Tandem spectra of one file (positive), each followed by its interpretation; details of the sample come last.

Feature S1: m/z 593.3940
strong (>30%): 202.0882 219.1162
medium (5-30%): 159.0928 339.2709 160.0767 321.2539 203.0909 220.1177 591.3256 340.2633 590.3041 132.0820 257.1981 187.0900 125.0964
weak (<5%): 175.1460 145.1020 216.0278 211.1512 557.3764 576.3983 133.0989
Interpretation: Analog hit: Trp-HDCA | CC(CCC(=O)NC(Cc1c[nH]c2ccccc12)C(=O)O)C1CCC2C3CC(O)C4CC(O)CCC4(C)C3CCC12C | [M+H]+ | delta +14.0157 | +CH2. Ion C36H53N2O5+, neutral C36H52N2O5. The link is tentative. tR 369 s.
Peak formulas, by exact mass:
- 125.0964: C8H13O+
- 132.0820: C9H10N+
- 133.0989: C5H13N2O2+
- 145.1020: C11H13+
- 159.0928: C10H11N2+
- 160.0767: C10H10NO+
- 175.1460: C8H19N2O2+
- 202.0882: C12H12NO2+
- 211.1512: C16H19+
- 557.3764: C36H49N2O3+ (2 H2O lost)

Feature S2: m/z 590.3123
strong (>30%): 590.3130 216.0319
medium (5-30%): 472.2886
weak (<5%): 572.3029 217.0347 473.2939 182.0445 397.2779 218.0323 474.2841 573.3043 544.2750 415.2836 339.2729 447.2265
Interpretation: Ion C30H49NNaO7S+, likely [M+Na]+ of C30H49NO7S; structure open. Likely class: Steroids and steroid derivatives. Confidence 0.97. tR 363 s.
Peak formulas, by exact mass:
- 572.3029: C30H47NNaO6S+ (H2O lost)
- 590.3130: C30H49NNaO7S+ (precursor)

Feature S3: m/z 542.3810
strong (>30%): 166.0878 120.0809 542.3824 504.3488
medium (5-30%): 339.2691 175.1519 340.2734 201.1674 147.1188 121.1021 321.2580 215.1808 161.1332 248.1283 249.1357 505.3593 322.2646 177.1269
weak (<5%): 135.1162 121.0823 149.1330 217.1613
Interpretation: Composition C31H53NNaO5+; not identified further. Likely class: Steroids and steroid derivatives. Another ion of the same compound would help confirm this. Confidence 0.91. tR 373 s.
Peak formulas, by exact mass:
- 120.0809: C8H10N+
- 121.1021: C9H13+
- 147.1188: C11H15+
- 149.1330: C11H17+
- 161.1332: C12H17+
- 166.0878: C9H12NO2+
- 215.1808: C16H23+
- 217.1613: C15H21O+
- 542.3824: C31H53NNaO5+ (precursor)

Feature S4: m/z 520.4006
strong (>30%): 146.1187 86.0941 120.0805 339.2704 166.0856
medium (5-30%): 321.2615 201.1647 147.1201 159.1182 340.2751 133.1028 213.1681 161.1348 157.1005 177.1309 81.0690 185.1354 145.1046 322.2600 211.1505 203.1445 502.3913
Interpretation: Composition C31H54NO5+; not identified further. Likely class: Steroids and steroid derivatives. Confidence 0.94. tR 374 s.
Peak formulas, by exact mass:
- 81.0690: C6H9+
- 120.0805: C8H10N+
- 133.1028: C10H13+
- 146.1187: C7H16NO2+
- 159.1182: C12H15+
- 161.1348: C12H17+
- 185.1354: C14H17+
- 201.1647: C15H21+
- 203.1445: C14H19O+
- 211.1505: C16H19+
- 322.2600: C16H36NO5+
- 502.3913: C31H52NO4+ (H2O lost)
Chance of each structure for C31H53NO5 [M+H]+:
- COC(=O)CCCCCNC(=O)CCC(C)C1CCC2C3C(O)CC4CC(O)CCC4(C)C3CCC12C 0.16
- COC(=O)C(CC(C)C)NC(=O)CCC(C)C1CCC2C3C(O)CC4CC(O)CCC4(C)C3CCC12C 0.14
- CCC(C)C(CC(=O)O)NC(=O)CCC(C)C1CCC2C3C(O)CC4CC(O)CCC4(C)C3CCC12C 0.04
- none of these 0.66

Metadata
Mass spectrometer: maXis
Sample metadata: run type: standard; material: synthetic conjugated bile acid mixture (bile acids CA, CDCA, DCA, HDCA, UDCA, muricholic acids with amino acids); method: maXis Q-ToF LC-MS/MS
Dataset: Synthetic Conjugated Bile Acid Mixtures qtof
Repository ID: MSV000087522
